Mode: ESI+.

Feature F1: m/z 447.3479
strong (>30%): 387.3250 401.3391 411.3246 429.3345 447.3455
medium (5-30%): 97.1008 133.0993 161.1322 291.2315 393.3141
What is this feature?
Ion formula C28H47O4+; adduct and structure open. Estimated probability 0.99.
Fragment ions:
447.3455 precursor
429.3345 C28H45O3+
411.3246 C28H43O2+
393.3141 C28H41O+
387.3250 C26H43O2+
291.2315 C19H31O2+
161.1322 C12H17+
97.1008 C7H13+

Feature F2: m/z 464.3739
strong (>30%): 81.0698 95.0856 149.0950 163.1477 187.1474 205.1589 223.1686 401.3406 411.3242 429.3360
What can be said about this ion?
Best ion formula, uncertain: C28H50NO4+. Estimated probability 0.89.
Fragment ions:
429.3360 C28H45O3+
411.3242 C28H43O2+
401.3406 C27H45O2+
223.1686 C14H23O2+
205.1589 C14H21O+
187.1474 C14H19+
163.1477 C12H19+
95.0856 C7H11+
81.0698 C6H9+

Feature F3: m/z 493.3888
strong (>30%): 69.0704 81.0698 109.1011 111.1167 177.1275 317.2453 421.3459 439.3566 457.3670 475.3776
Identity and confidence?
Best ion formula, uncertain: C30H53O5+. Estimated probability 0.87.
Fragment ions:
475.3776 C30H51O4+
457.3670 C30H49O3+
439.3566 C30H47O2+
421.3459 C30H45O+
177.1275 C12H17O+
111.1167 C8H15+
109.1011 C8H13+
81.0698 C6H9+
69.0704 C5H9+

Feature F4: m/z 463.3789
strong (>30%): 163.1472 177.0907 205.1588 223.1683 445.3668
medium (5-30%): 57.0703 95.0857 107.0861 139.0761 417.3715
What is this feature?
Ion formula C29H51O4+; adduct and structure open. Estimated probability 0.92.
Fragment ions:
445.3668 C29H49O3+
417.3715 C28H49O2+
223.1683 C14H23O2+
205.1588 C14H21O+
177.0907 C11H13O2+
163.1472 C12H19+
139.0761 C8H11O2+
107.0861 C8H11+
95.0857 C7H11+
57.0703 C4H9+
Chance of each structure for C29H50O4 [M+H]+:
0.16 Alpha-Tocospiro A, CC(=O)C1(O)C(C)=C(C)C(=O)C12CCC(C)(CCCC(C)CCCC(C)CCCC(C)C)O2
0.09 CC1=C(C)C(=O)C2(CCC(C)(O)CCCC(C)CCCC(C)CCCC(C)C)OC2(C)C1=O
0.07 CC(=O)C12OC(C)(CCCC(C)CCCC(C)CCCC(C)C)CCC1(O)C(=O)C(C)=C2C
0.04 CC1=C2CCC(C)(CCCC(C)CCCC(C)CCCC(C)C)OC23OC3(C)C(C)(O)C1=O
0.04 CC1=C(CCC(C)(O)CCCC(C)CCCC(C)CCCC(C)C)C(=O)C2(C)OC2(C)C1=O
0.60 not listed

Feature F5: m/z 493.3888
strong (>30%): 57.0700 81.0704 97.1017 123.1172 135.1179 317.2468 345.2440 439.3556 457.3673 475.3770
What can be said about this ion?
No confident match or formula.

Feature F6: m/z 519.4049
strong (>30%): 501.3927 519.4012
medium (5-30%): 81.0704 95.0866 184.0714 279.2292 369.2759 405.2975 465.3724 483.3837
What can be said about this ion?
Ion formula C32H55O5+; adduct and structure open. Estimated probability 0.95.
Fragment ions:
519.4012 precursor
501.3927 C32H53O4+
483.3837 C32H51O3+
465.3724 C32H49O2+
81.0704 C6H9+

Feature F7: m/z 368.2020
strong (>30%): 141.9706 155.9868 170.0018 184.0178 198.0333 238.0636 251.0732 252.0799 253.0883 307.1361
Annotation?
No annotation.

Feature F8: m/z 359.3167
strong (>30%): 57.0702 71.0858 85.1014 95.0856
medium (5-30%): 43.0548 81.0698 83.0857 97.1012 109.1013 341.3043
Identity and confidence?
Lipid MG 18:0 (C21H42O4, [M+H]+), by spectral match.
Fragment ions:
341.3043 C21H41O3+
109.1013 C8H13+
97.1012 C7H13+
95.0856 C7H11+
85.1014 C6H13+
83.0857 C6H11+
81.0698 C6H9+
71.0858 C5H11+
57.0702 C4H9+

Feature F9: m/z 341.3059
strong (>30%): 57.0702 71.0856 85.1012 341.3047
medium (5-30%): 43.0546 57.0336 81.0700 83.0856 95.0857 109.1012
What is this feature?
Ion formula C21H41O3+; adduct and structure open. Class: Glycerolipids. Estimated probability 1.00.
Fragment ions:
341.3047 precursor
109.1012 C8H13+
95.0857 C7H11+
85.1012 C6H13+
83.0856 C6H11+
81.0700 C6H9+
71.0856 C5H11+
57.0702 C4H9+
57.0336 C3H5O+
43.0546 C3H7+

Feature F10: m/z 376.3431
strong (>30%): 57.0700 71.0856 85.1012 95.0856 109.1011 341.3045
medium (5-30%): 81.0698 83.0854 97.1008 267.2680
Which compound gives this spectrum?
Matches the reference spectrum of MG 18:0: C21H42O4, ion [M+NH4]+.
Fragment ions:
341.3045 C21H41O3+
267.2680 C18H35O+
109.1011 C8H13+
97.1008 C7H13+
95.0856 C7H11+
85.1012 C6H13+
83.0854 C6H11+
81.0698 C6H9+
71.0856 C5H11+

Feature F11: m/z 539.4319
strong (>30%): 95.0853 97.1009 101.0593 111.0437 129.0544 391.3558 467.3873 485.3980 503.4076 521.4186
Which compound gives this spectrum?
Formula only (level 4): ion C32H59O6+; adduct uncertain.
Fragment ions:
521.4186 C32H57O5+
503.4076 C32H55O4+
485.3980 C32H53O3+
467.3873 C32H51O2+
391.3558 C26H47O2+
129.0544 C6H9O3+
111.0437 C6H7O2+
101.0593 C5H9O2+
97.1009 C7H13+
95.0853 C7H11+

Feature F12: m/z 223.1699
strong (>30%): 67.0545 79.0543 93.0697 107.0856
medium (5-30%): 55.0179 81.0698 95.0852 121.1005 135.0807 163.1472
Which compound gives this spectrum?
Ion formula C14H23O2+; adduct and structure open. Estimated probability 1.00.
Fragment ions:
163.1472 C12H19+
135.0807 C9H11O+
121.1005 C9H13+
107.0856 C8H11+
95.0852 C7H11+
93.0697 C7H9+
81.0698 C6H9+
79.0543 C6H7+
67.0545 C5H7+
55.0179 C3H3O+

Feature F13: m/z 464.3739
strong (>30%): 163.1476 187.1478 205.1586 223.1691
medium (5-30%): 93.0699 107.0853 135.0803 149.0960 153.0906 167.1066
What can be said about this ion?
Best ion formula, uncertain: C28H50NO4+. Estimated probability 0.89.
Fragment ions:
223.1691 C14H23O2+
205.1586 C14H21O+
187.1478 C14H19+
167.1066 C10H15O2+
163.1476 C12H19+
153.0906 C9H13O2+
149.0960 C10H13O+
135.0803 C9H11O+
107.0853 C8H11+
93.0699 C7H9+

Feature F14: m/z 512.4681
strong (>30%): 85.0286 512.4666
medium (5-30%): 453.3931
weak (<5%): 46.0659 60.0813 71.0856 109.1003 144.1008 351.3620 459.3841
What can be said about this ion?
CAR 24:0, C31H61NO4, [M+H]+; acylcarnitine by its class-specific fragments.
Fragment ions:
512.4666 precursor
453.3931 C28H53O4+
85.0286 C4H5O2+
60.0813 C3H10N+
46.0659 C2H8N+

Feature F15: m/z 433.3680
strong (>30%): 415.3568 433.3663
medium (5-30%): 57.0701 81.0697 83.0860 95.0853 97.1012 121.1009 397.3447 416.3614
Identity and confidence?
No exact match. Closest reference: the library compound, C=C(C)C1CCC2(C)C(CCC3C4(C)CCC(C)(C)C(O)C4CCC32C)C1(C)CCC(=O)O ([M+H]+ 459.3833), shifted by -26.0157 (-C2H2). So [M+H]+ of C28H48O3. Treat the relationship as a lead only.
Fragment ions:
433.3663 precursor
415.3568 C28H47O2+
397.3447 C28H45O+
121.1009 C9H13+
97.1012 C7H13+
95.0853 C7H11+
83.0860 C6H11+
81.0697 C6H9+
57.0701 C4H9+

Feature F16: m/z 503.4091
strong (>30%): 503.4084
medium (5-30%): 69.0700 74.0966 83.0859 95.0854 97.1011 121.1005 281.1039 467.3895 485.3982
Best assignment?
Ion formula C32H55O4+; adduct and structure open. Estimated probability 0.98.
Fragment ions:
503.4084 precursor
485.3982 C32H53O3+
467.3895 C32H51O2+
121.1005 C9H13+
97.1011 C7H13+
95.0854 C7H11+
83.0859 C6H11+
69.0700 C5H9+

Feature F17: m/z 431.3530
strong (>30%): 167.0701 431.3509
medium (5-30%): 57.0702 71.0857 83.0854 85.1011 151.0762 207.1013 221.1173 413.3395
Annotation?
Ion formula C28H47O3+; adduct and structure open. Estimated probability 0.99.
Fragment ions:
431.3509 precursor
413.3395 C28H45O2+
221.1173 C13H17O3+
207.1013 C12H15O3+
167.0701 C9H11O3+
151.0762 C9H11O2+
85.1011 C6H13+
83.0854 C6H11+
71.0857 C5H11+
57.0702 C4H9+

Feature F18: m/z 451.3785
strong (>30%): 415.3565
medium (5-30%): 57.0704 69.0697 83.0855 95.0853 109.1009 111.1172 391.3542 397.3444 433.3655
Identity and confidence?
Best ion formula, uncertain: C28H51O4+. Estimated probability 0.69.
Fragment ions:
433.3655 C28H49O3+
415.3565 C28H47O2+
397.3444 C28H45O+
111.1172 C8H15+
109.1009 C8H13+
95.0853 C7H11+
83.0855 C6H11+
69.0697 C5H9+
57.0704 C4H9+

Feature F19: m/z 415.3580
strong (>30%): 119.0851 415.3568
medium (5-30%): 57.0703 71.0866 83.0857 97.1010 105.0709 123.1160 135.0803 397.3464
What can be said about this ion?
Ion formula C28H47O2+; adduct and structure open. Estimated probability 0.98. Co-elutes with F15, which gives this ion as a fragment: possibly formed in the source.
Fragment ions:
415.3568 precursor
397.3464 C28H45O+
135.0803 C9H11O+
123.1160 C9H15+
119.0851 C9H11+
97.1010 C7H13+
83.0857 C6H11+
57.0703 C4H9+

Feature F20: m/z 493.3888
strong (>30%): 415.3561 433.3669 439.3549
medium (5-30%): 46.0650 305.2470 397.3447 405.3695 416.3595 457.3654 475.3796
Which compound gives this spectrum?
Ion formula C30H53O5+; adduct and structure open. Estimated probability 0.93.
Fragment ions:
475.3796 C30H51O4+
457.3654 C30H49O3+
439.3549 C30H47O2+
433.3669 C28H49O3+
415.3561 C28H47O2+
397.3447 C28H45O+
305.2470 C20H33O2+

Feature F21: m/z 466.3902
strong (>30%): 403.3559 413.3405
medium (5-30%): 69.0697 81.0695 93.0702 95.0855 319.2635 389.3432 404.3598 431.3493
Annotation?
C28H52NO4+; most likely C28H48O4 as [M+NH4]+. No structure assigned. Estimated probability 0.97.
Fragment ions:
413.3405 C28H45O2+
403.3559 C27H47O2+
319.2635 C21H35O2+
95.0855 C7H11+
93.0702 C7H9+
81.0695 C6H9+
69.0697 C5H9+

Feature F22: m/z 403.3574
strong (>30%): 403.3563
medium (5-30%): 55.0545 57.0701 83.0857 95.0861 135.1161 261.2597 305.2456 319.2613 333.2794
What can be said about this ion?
Ion formula C27H47O2+; adduct and structure open. Estimated probability 0.97.
Fragment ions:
403.3563 precursor
333.2794 C22H37O2+
135.1161 C10H15+
95.0861 C7H11+
83.0857 C6H11+
57.0701 C4H9+
55.0545 C4H7+

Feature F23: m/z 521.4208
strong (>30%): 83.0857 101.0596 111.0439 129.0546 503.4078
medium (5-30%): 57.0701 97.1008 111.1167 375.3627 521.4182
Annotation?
Best ion formula, uncertain: C32H57O5+. Another ion of the same compound would help confirm this. Estimated probability 0.86.
Fragment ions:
521.4182 precursor
503.4078 C32H55O4+
375.3627 C26H47O+
129.0546 C6H9O3+
111.1167 C8H15+
111.0439 C6H7O2+
101.0596 C5H9O2+
97.1008 C7H13+
83.0857 C6H11+
57.0701 C4H9+

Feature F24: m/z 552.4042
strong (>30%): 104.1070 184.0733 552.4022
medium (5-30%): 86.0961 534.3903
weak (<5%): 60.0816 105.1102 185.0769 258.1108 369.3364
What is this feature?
lysophosphatidylcholine; LPC 20:0; C28H58NO7P; [M+H]+.
Fragment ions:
552.4022 precursor
534.3903 C28H57NO6P+
184.0733 C5H15NO4P+
104.1070 C5H14NO+
86.0961 C5H12N+

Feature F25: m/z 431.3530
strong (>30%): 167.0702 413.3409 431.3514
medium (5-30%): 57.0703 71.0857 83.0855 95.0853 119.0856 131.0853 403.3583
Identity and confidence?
Best ion formula, uncertain: C28H47O3+. Estimated probability 0.90.
Fragment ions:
431.3514 precursor
413.3409 C28H45O2+
403.3583 C27H47O2+
167.0702 C9H11O3+
131.0853 C10H11+
119.0856 C9H11+
95.0853 C7H11+
83.0855 C6H11+
71.0857 C5H11+
57.0703 C4H9+

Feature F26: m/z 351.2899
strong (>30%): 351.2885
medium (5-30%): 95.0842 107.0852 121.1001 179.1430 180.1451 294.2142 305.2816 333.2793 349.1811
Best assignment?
Ion formula C22H39O3+; adduct and structure open. Estimated probability 0.98.
Fragment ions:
351.2885 precursor
333.2793 C22H37O2+
179.1430 C12H19O+
121.1001 C9H13+
107.0852 C8H11+

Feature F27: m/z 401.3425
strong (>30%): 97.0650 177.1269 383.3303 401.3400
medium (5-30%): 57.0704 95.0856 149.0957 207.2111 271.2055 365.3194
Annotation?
[M+H]+ of C27H44O2. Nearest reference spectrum 7-alpha-hydroxy-4-cholesten-3-one, CC(C)CCCC(C)C1CCC2C3C(O)CC4=CC(=O)CCC4(C)C3CCC12C; the fit is partial, so an isomer is as likely. Ambiguous: 7alpha-Hydroxy-4-cholesten-3-one (CC(C)CCCC(C)C1CCC2C3C(O)C=C4CC(=O)CCC4(C)C3CCC12C) fits too. (Lipids and lipid-like molecules > Steroids and steroid derivatives).
Fragment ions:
401.3400 precursor
383.3303 C27H43O+
365.3194 C27H41+
271.2055 C19H27O+
207.2111 C15H27+
177.1269 C12H17O+
149.0957 C10H13O+
97.0650 C6H9O+
95.0856 C7H11+

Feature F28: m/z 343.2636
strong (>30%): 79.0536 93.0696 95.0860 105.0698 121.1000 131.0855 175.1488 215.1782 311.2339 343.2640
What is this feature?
Ion formula C23H35O2+; adduct and structure open. Class: Fatty Acyls. Estimated probability 1.00.
Fragment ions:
343.2640 precursor
215.1782 C16H23+
175.1488 C13H19+
131.0855 C10H11+
105.0698 C8H9+
95.0860 C7H11+
93.0696 C7H9+
79.0536 C6H7+

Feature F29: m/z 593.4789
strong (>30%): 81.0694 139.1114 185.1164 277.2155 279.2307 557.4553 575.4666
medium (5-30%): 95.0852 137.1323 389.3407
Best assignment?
Ion formula C36H65O6+; adduct and structure open. Estimated probability 0.96.
Fragment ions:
575.4666 C36H63O5+
557.4553 C36H61O4+
389.3407 C26H45O2+
279.2307 C18H31O2+
277.2155 C18H29O2+
185.1164 C10H17O3+
139.1114 C9H15O+
137.1323 C10H17+
95.0852 C7H11+
81.0694 C6H9+

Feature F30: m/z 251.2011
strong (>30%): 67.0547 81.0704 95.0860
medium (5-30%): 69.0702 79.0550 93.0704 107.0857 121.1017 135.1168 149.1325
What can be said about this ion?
Ion formula C16H27O2+; adduct and structure open. Class: Fatty Acyls. Estimated probability 1.00.
Fragment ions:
149.1325 C11H17+
135.1168 C10H15+
121.1017 C9H13+
107.0857 C8H11+
95.0860 C7H11+
93.0704 C7H9+
81.0704 C6H9+
79.0550 C6H7+
69.0702 C5H9+
67.0547 C5H7+

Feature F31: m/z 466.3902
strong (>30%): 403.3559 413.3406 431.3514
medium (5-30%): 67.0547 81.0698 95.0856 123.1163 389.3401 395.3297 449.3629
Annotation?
Ion formula C28H52NO4+; adduct and structure open. Estimated probability 0.99.
Fragment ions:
449.3629 C28H49O4+
431.3514 C28H47O3+
413.3406 C28H45O2+
403.3559 C27H47O2+
395.3297 C28H43O+
389.3401 C26H45O2+
123.1163 C9H15+
95.0856 C7H11+
81.0698 C6H9+
67.0547 C5H7+

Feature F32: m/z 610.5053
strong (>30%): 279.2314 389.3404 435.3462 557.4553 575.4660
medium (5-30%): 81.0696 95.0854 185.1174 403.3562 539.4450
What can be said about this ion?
C36H68NO6+; most likely C36H64O6 as [M+NH4]+. No structure assigned. Estimated probability 0.97.
Fragment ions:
575.4660 C36H63O5+
557.4553 C36H61O4+
539.4450 C36H59O3+
435.3462 C27H47O4+
403.3562 C27H47O2+
389.3404 C26H45O2+
279.2314 C18H31O2+
185.1174 C10H17O3+
95.0854 C7H11+
81.0696 C6H9+

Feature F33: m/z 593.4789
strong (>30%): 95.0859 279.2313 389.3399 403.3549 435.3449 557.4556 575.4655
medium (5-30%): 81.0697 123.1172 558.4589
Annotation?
Best ion formula, uncertain: C36H65O6+. Estimated probability 0.74.
Fragment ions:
575.4655 C36H63O5+
557.4556 C36H61O4+
435.3449 C27H47O4+
403.3549 C27H47O2+
389.3399 C26H45O2+
279.2313 C18H31O2+
123.1172 C9H15+
95.0859 C7H11+
81.0697 C6H9+

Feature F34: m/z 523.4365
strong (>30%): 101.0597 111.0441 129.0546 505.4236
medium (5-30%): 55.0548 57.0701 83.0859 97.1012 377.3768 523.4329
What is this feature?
Best ion formula, uncertain: C32H59O5+. Estimated probability 0.69.
Fragment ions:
523.4329 precursor
505.4236 C32H57O4+
377.3768 C26H49O+
129.0546 C6H9O3+
111.0441 C6H7O2+
101.0597 C5H9O2+
97.1012 C7H13+
83.0859 C6H11+
57.0701 C4H9+
55.0548 C4H7+

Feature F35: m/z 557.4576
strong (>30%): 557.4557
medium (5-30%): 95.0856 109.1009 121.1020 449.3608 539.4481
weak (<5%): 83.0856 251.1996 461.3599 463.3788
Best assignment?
Best ion formula, uncertain: C36H61O4+. Estimated probability 0.89.
Fragment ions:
557.4557 precursor
463.3788 C29H51O4+
449.3608 C28H49O4+
251.1996 C16H27O2+
121.1020 C9H13+
109.1009 C8H13+
95.0856 C7H11+
83.0856 C6H11+

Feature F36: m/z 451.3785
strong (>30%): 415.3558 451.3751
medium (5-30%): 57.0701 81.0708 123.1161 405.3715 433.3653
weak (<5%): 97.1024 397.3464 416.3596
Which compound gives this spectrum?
Ion formula C28H51O4+; adduct and structure open. Estimated probability 0.94.
Fragment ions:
451.3751 precursor
433.3653 C28H49O3+
415.3558 C28H47O2+
405.3715 C27H49O2+
397.3464 C28H45O+
123.1161 C9H15+
57.0701 C4H9+
Chance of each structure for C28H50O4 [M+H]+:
0.10 ergosta-3beta,5alpha,6beta,25-tetrol, CC(CCC(C)C(C)(C)O)C1CCC2C3CC(O)C4(O)CC(O)CCC4(C)C3CCC12C
0.04 CC(C)C(C)CCC(C)C1CCC2C3CC(O)C4(O)CC(O)CC(O)C4(C)C3CCC12C
0.86 not listed

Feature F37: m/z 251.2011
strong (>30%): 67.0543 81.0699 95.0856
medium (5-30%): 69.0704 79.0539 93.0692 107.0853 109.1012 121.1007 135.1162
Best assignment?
Ion formula C16H27O2+; adduct and structure open. Class: Fatty Acyls. Estimated probability 1.00.
Fragment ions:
135.1162 C10H15+
121.1007 C9H13+
109.1012 C8H13+
107.0853 C8H11+
95.0856 C7H11+
93.0692 C7H9+
81.0699 C6H9+
79.0539 C6H7+
69.0704 C5H9+
67.0543 C5H7+

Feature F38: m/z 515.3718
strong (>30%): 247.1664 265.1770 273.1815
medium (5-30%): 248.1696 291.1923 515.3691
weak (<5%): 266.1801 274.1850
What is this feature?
Not annotated.

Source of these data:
Organism: Homo sapiens
Acquired on: 6545 Q-TOF LC/MS
Dose: 15 uL injection
Study: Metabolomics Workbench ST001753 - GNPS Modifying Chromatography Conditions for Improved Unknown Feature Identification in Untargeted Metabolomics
